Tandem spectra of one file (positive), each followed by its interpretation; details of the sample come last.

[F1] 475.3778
457.3687 216 <C30H49O3+>
439.3580 234 <C30H47O2+>
331.2264 201 <C21H31O3+>
312.0395 137
201.1639 199 <C15H21+>
191.1068 265 <C12H15O2+>
183.1381 284 <C11H19O2+>
165.1275 234 <C11H17O+>
161.1326 152 <C12H17+>
159.1169 191 <C12H15+>
155.1067 461 <C9H15O2+>
147.1169 309 <C11H15+>
145.1012 167 <C11H13+>
135.1169 239 <C10H15+>
133.1013 180 <C10H13+>
127.1118 999 <C8H15O+>
125.0962 649 <C8H13O+>
123.1168 222 <C9H15+>
121.1013 259
119.0856 172 <C9H11+>
109.1013 464 <C8H13+>
107.0856 342 <C8H11+>
99.0805 165 <C6H11O+>
95.0856 260 <C7H11+>
93.0699 191 <C7H9+>
81.0699 228 <C6H9+>
71.0492 494 <C4H7O+>
69.0700 163 <C5H9+>
Assignment: The ion is C30H51O4+. (p = 1.00). Retention 6.5 min.

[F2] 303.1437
282.1668 38
273.1616 42
262.1439 83
261.0752 74
243.1223 52 <C12H19O5+>
187.0602 127 <C8H11O5+>
169.0497 91 <C8H9O4+>
145.0495 40
127.0390 744 <C6H7O3+>
113.0597 890 <C6H9O2+>
109.0285 205 <C6H5O2+>
103.0390 90 <C4H7O3+>
99.0804 999 <C6H11O+>
99.0441 59 <C5H7O2+>
97.0284 191 <C5H5O2+>
85.0284 746 <C4H5O2+>
81.0335 156 <C5H5O+>
71.0856 738 <C5H11+>
69.0336 182 <C4H5O+>
Assignment: The ion is C14H23O7+. (p = 0.99). Retention 6.7 min.

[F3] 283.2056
283.2056 642 <precursor>
241.1588 97 <C17H21O+>
228.1467 54
227.1431 505 <C16H19O+>
213.1274 63 <C15H17O+>
212.1194 34
189.1275 54 <C13H17O+>
185.0962 54 <C13H13O+>
177.0883 90
176.1151 76
175.1118 999 <C12H15O+>
102.0550 31
95.0856 34
57.0702 31
56.0498 35
Assignment: The ion is C20H27O+. (p = 1.00). Retention 6.5 min.

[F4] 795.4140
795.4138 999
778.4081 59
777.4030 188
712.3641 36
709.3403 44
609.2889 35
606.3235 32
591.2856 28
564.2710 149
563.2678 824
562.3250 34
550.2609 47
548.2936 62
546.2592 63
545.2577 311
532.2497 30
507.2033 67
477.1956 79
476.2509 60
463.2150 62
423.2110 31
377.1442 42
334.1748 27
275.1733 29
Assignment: Unassigned. Retention 6.7 min.

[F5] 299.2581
281.2489 243
263.2370 483 <C18H31O+>
259.0602 300
245.2265 416 <C18H29+>
175.1480 198
163.1481 193 <C12H19+>
161.1326 210 <C12H17+>
149.1326 250 <C11H17+>
147.1169 195 <C11H15+>
135.1169 304 <C10H15+>
133.1012 284 <C10H13+>
123.1169 257 <C9H15+>
121.1012 320
119.0855 162 <C9H11+>
111.1168 465 <C8H15+>
109.1013 456 <C8H13+>
107.0856 272 <C8H11+>
97.1012 999 <C7H13+>
97.0649 217 <C6H9O+>
95.0856 698 <C7H11+>
93.0699 188 <C7H9+>
83.0855 940 <C6H11+>
81.0700 642 <C6H9+>
71.0856 207 <C5H11+>
69.0700 963 <C5H9+>
67.0544 263 <C5H7+>
57.0702 317 <C4H9+>
55.0545 346 <C4H7+>
Assignment: The ion is C18H35O3+. (p = 1.00). Retention 6.6 min.

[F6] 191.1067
191.1066 999 <precursor>
174.0550 180
173.0960 19 <C12H13O+>
167.9769 17
149.0962 16
147.0804 30 <C10H11O+>
136.0839 27
135.0804 468 <C9H11O+>
121.1013 15
119.0856 14
107.0491 83 <C7H7O+>
57.0338 22 <C3H5O+>
Assignment: The ion is C12H15O2+. (p = 1.00). Retention 6.7 min.

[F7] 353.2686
353.2693 936 <precursor>
279.2319 403 <C18H31O2+>
261.2214 353 <C18H29O+>
243.2108 199 <C18H27+>
173.1323 112 <C13H17+>
165.1275 196 <C11H17O+>
163.1482 194 <C12H19+>
149.1325 132 <C11H17+>
147.1169 495 <C11H15+>
137.1326 114 <C10H17+>
135.1169 223 <C10H15+>
123.1168 123 <C9H15+>
121.1012 225
119.0855 121 <C9H11+>
109.1013 302 <C8H13+>
107.0856 224 <C8H11+>
105.0700 114 <C8H9+>
99.0805 999 <C6H11O+>
97.1012 159 <C7H13+>
95.0856 537 <C7H11+>
93.0699 217 <C7H9+>
83.0855 170 <C6H11+>
81.0699 605 <C6H9+>
79.0543 121 <C6H7+>
71.0856 951 <C5H11+>
69.0700 190 <C5H9+>
67.0544 381 <C5H7+>
57.0338 127 <C3H5O+>
Assignment: The ion is C21H37O4+. (p = 1.00). Retention 6.5 min.

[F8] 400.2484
400.2478 293 <precursor>
382.2754 151
382.2365 151
296.2941 96
202.1674 98
201.1639 999 <C15H21+>
200.0920 254
196.0971 386 <C10H14NO3+>
188.0554 125
178.0864 130 <C10H12NO2+>
163.1482 105 <C12H19+>
159.1169 148 <C12H15+>
156.1020 131
145.1013 331 <C11H13+>
133.1013 88 <C10H13+>
131.0856 88 <C10H11+>
121.1013 128
119.0856 347 <C9H11+>
109.1013 128 <C8H13+>
107.0856 237 <C8H11+>
105.0700 206 <C8H9+>
99.0805 169
95.0856 162 <C7H11+>
93.0700 105 <C7H9+>
84.0445 127 <C4H6NO+>
81.0700 176 <C6H9+>
79.0543 89 <C6H7+>
71.0857 144
Assignment: Tentative: Altersetin (C24H33NO4, [M+H]+), CC=CC=CC1C=CC2CC(C)CCC2C1(C)C(O)=C1C(=O)C(C(C)O)N=C1O, or a close isomer. The isomer CC=CC=CC1C=CC2CC(C)CCC2C1(C)C(=O)c1c(O)[nH]c(C(C)O)c1O fits about as well. Belongs to Organoheterocyclic compounds / Pyrrolines. Retention 6.5 min.

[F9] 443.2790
443.2740 134 <precursor>
426.2695 59
425.2657 360
367.2267 150 <C24H31O3+>
313.2157 33
284.1728 123
283.1694 999 <C19H23O2+>
265.1596 39
189.0912 54 <C12H13O2+>
187.0755 182 <C12H11O2+>
175.0754 59 <C11H11O2+>
163.0752 36
161.1327 33
159.1169 35
147.1169 108 <C11H15+>
137.0598 42 <C8H9O2+>
123.0440 52 <C7H7O2+>
121.1012 74
113.0597 109 <C6H9O2+>
109.1012 93 <C8H13+>
107.0856 63 <C8H11+>
95.0868 57
95.0503 43
93.0711 30
85.0659 100
81.0711 43
69.0710 35
67.0554 49
Assignment: The ion is C27H39O5+. Possibly formed in the source. (p = 1.00). Retention 6.6 min.

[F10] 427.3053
409.2952 263 <C24H41O5+>
263.2371 154 <C18H31O+>
245.2264 110 <C18H29+>
165.0759 87 <C6H13O5+>
147.0653 176 <C6H11O4+>
135.1169 69 <C10H15+>
133.1013 68 <C10H13+>
129.0547 999 <C6H9O3+>
123.1169 114 <C9H15+>
121.1013 101
111.0441 250 <C6H7O2+>
109.1013 197 <C8H13+>
107.0856 81 <C8H11+>
99.0441 201 <C5H7O2+>
97.1013 70 <C7H13+>
95.0856 333 <C7H11+>
93.0699 93 <C7H9+>
85.0285 136 <C4H5O2+>
83.0855 101 <C6H11+>
83.0492 327 <C5H7O+>
81.0700 356 <C6H9+>
81.0336 81 <C5H5O+>
71.0492 63 <C4H7O+>
69.0700 102 <C5H9+>
69.0336 759 <C4H5O+>
67.0544 240 <C5H7+>
61.0287 70 <C2H5O2+>
55.0546 90 <C4H7+>
Assignment: Likely formula C24H42O6 ([M+H]+, ion C24H43O6+). Likely class: Fatty Acyls. (p = 0.86). Retention 6.8 min.
Possible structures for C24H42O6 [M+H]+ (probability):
- CCCCCC=CCC=CCCCCCCCC(=O)OCC(O)C1OCC(O)C1O, p=20%
- CCCCCC=CCC=CCCCCCCCC(=O)OC(CO)C1OCC(O)C1O, p=4%
- CCCCCCC(O)CC=CCCCCCCCC(=O)OC1COC2C(O)COC12, p=4%
- something else, p=72%

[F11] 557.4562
557.4562 999 <precursor>
539.4459 93 <C36H59O3+>
521.4349 80 <C36H57O2+>
189.1637 39 <C14H21+>
187.1483 46 <C14H19+>
175.1482 68 <C13H19+>
173.1325 45 <C13H17+>
161.1324 67 <C12H17+>
147.1168 44 <C11H15+>
145.1012 49 <C11H13+>
137.1326 36 <C10H17+>
135.1170 37 <C10H15+>
133.1012 54 <C10H13+>
131.0857 47 <C10H11+>
123.1169 51 <C9H15+>
121.1013 46
119.0856 98 <C9H11+>
109.1012 77 <C8H13+>
107.0857 48 <C8H11+>
105.0699 69 <C8H9+>
97.1012 52 <C7H13+>
95.0856 143 <C7H11+>
93.0699 51 <C7H9+>
83.0856 62 <C6H11+>
81.0700 135 <C6H9+>
69.0700 76 <C5H9+>
67.0544 72 <C5H7+>
55.0546 38 <C4H7+>
Assignment: The ion is C36H61O4+. (p = 1.00). Retention 6.5 min.

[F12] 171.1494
171.1493 999 <precursor>
153.0910 64
153.0548 18
148.9769 46
143.0854 22
135.0805 33
130.0865 19
130.0500 102
125.0960 47 <C8H13O+>
125.0597 33
111.0804 35 <C7H11O+>
111.0442 28
109.1012 56 <C8H13+>
109.0649 47
107.0856 47 <C8H11+>
97.1011 21
97.0649 19
93.0698 33 <C7H9+>
89.0709 578 <C3H9N2O+>
85.0284 23
84.0444 63 <C4H6NO+>
83.0855 92 <C6H11+>
81.0699 35 <C6H9+>
72.0445 291 <C3H6NO+>
69.0700 29 <C5H9+>
67.0543 36 <C5H7+>
57.0702 25 <C4H9+>
55.0546 41 <C4H7+>
Assignment: Likely formula C9H18N2O ([M+H]+, ion C9H19N2O+). (p = 0.92). Retention 6.6 min.
Possible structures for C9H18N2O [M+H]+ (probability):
- 3-Cyclohexyl-1,1-dimethylurea, CN(C)C(=O)NC1CCCCC1, p=14%
- something else, p=86%

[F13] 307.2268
307.2273 852 <precursor>
275.2006 176 <C18H27O2+>
251.1068 106
237.0915 121
165.1274 644 <C11H17O+>
161.1326 70 <C12H17+>
147.1169 118 <C11H15+>
145.1011 74 <C11H13+>
137.0598 999 <C8H9O2+>
123.1168 87 <C9H15+>
121.1013 93
119.0857 122 <C9H11+>
109.1012 138 <C8H13+>
109.0648 560 <C7H9O+>
107.0855 189 <C8H11+>
105.0699 95 <C8H9+>
95.0855 184 <C7H11+>
95.0492 233 <C6H7O+>
93.0699 145 <C7H9+>
91.0542 81 <C7H7+>
83.0855 261 <C6H11+>
83.0492 76 <C5H7O+>
81.0699 293 <C6H9+>
81.0336 202 <C5H5O+>
79.0544 137 <C6H7+>
69.0700 138 <C5H9+>
67.0544 152 <C5H7+>
55.0546 98 <C4H7+>
Assignment: The ion is C19H31O3+. (p = 1.00). Retention 6.6 min.

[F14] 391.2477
391.2481 370 <precursor>
373.2374 134 <C23H33O4+>
355.2263 55 <C23H31O3+>
331.2267 40
313.2162 58 <C21H29O2+>
295.2056 54 <C21H27O+>
263.2006 42 <C17H27O2+>
251.2006 147 <C16H27O2+>
225.1276 47
211.1119 39
191.1794 76 <C14H23+>
185.0961 41 <C13H13O+>
167.0339 128 <C8H7O4+>
150.0267 46
149.0233 999 <C8H5O3+>
141.0546 56 <C7H9O3+>
135.1169 86 <C10H15+>
123.0441 161 <C7H7O2+>
121.1012 96
119.0856 47 <C9H11+>
109.1012 112 <C8H13+>
107.0856 85 <C8H11+>
95.0855 125 <C7H11+>
95.0492 53 <C6H7O+>
81.0699 122 <C6H9+>
71.0856 150 <C5H11+>
69.0700 43 <C5H9+>
57.0702 111 <C4H9+>
Assignment: The ion is C23H35O5+. (p = 1.00). Retention 6.6 min.

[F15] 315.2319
315.2313 999 <precursor>
297.2212 131 <C21H29O+>
287.2368 202 <C20H31O+>
269.2262 140 <C20H29+>
243.2106 192 <C18H27+>
241.1950 47 <C18H25+>
227.1792 76 <C17H23+>
215.1794 40 <C16H23+>
213.1637 143 <C16H21+>
204.1827 44
203.1794 460 <C15H23+>
199.1481 78 <C15H19+>
187.1481 132 <C14H19+>
185.1326 44 <C14H17+>
175.1481 81 <C13H19+>
173.1324 88 <C13H17+>
161.1324 59 <C12H17+>
147.1168 69 <C11H15+>
135.1168 65 <C10H15+>
133.1012 43 <C10H13+>
123.1167 47 <C9H15+>
121.1011 68
119.0854 48 <C9H11+>
111.0804 585 <C7H11O+>
109.1012 77 <C8H13+>
107.0855 66 <C8H11+>
95.0855 74 <C7H11+>
81.0699 42 <C6H9+>
Assignment: The ion is C21H31O2+. (p = 1.00). Retention 6.7 min.

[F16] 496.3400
496.3421 240 <precursor>
478.3295 62 <C24H49NO6P+>
376.2268 85
184.0734 999 <C5H15NO4P+>
124.9999 45 <C2H6O4P+>
104.1070 738 <C5H14NO+>
86.0964 141 <C5H12N+>
60.0811 39
Assignment: Fragments are those of a lysophosphatidylcholine. Mass fits LPC 16:0, C24H50NO7P, as [M+H]+. Branching and the place of the chain on the backbone are not determined. Retention 6.5 min.

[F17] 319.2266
319.2253 999 <precursor>
301.2149 264
301.1786 85
283.2058 303 <C20H27O+>
278.1454 62
278.0469 58
265.1951 158 <C20H25+>
229.1588 390 <C16H21O+>
227.1427 101
211.1483 352
199.1481 80 <C15H19+>
191.1065 74 <C12H15O2+>
187.1480 101 <C14H19+>
185.1324 79 <C14H17+>
174.1357 80
173.1325 863 <C13H17+>
169.1005 77 <C13H13+>
159.1168 199 <C12H15+>
147.1170 59 <C11H15+>
145.1014 115 <C11H13+>
133.1011 71 <C10H13+>
123.1166 66 <C9H15+>
119.0855 81 <C9H11+>
109.1013 71 <C8H13+>
107.0857 77 <C8H11+>
95.0856 117 <C7H11+>
81.0699 90 <C6H9+>
60.0447 81
Assignment: The ion is C20H31O3+. (p = 1.00). Retention 6.6 min.

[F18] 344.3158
344.3158 128 <precursor>
285.2981 111
284.2947 999 <C18H38NO+>
266.2842 131 <C18H36N+>
254.2843 111 <C17H36N+>
163.0752 32
123.1167 33
109.1012 82 <C8H13+>
97.1012 66 <C7H13+>
95.0855 151 <C7H11+>
83.0855 73 <C6H11+>
81.0699 126 <C6H9+>
69.0700 61 <C5H9+>
67.0543 73 <C5H7+>
60.0446 718 <C2H6NO+>
Assignment: The ion is C20H42NO3+. (p = 1.00). Retention 6.7 min.

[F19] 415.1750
415.1753 122 <precursor>
398.2677 54
397.1643 124 <C23H25O6+>
396.2895 74
277.2163 71
271.2057 73
222.0479 68
221.0445 999 <C11H9O5+>
214.1074 183
209.0446 94 <C10H9O5+>
203.0340 302 <C11H7O4+>
193.0497 103 <C10H9O4+>
191.0337 47 <C10H7O4+>
177.0546 423 <C10H9O3+>
175.0390 504 <C10H7O3+>
170.1175 72
149.1326 68 <C11H17+>
149.0598 116 <C9H9O2+>
135.1169 43 <C10H15+>
121.1012 56
121.0648 52 <C8H9O+>
119.0856 339 <C9H11+>
109.1012 46 <C8H13+>
107.0855 50 <C8H11+>
107.0492 74 <C7H7O+>
95.0855 46 <C7H11+>
93.0699 42 <C7H9+>
81.0700 48 <C6H9+>
Assignment: The ion is C23H27O7+. (p = 0.95). Retention 6.6 min.

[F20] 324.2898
324.2895 335 <precursor>
308.2663 40
307.2630 342 <C20H35O2+>
123.1169 49 <C9H15+>
109.1013 59 <C8H13+>
95.0855 124 <C7H11+>
93.0699 31
83.0855 41 <C6H11+>
81.0699 130 <C6H9+>
69.0700 56 <C5H9+>
67.0544 89 <C5H7+>
62.0603 999 <C2H8NO+>
Assignment: The ion is C20H38NO2+. (p = 1.00). Retention 6.5 min.

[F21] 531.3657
531.3649 999 <precursor>
513.3546 20 <C30H50NaO5+>
501.3549 16 <C29H50NaO5+>
363.2502 30 <C20H36NaO4+>
345.2395 6 <C20H34NaO3+>
Assignment: The ion is C30H52NaO6+. (p = 0.99). Retention 6.7 min.

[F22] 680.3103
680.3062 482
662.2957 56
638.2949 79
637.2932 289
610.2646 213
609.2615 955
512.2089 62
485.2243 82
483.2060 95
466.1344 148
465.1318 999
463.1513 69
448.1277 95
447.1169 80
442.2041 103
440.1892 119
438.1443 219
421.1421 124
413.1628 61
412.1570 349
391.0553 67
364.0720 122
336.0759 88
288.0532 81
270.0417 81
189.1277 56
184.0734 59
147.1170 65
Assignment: Not annotated. Retention 6.7 min.

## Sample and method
Organism: Alternaria
Mass spectrometer: Q Exactive
Extract: ethyl acetate
Method: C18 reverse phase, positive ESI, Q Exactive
Time: 3 weeks
Material: fungal culture extract
Project: Chemical and Genetic Fungal Diversity
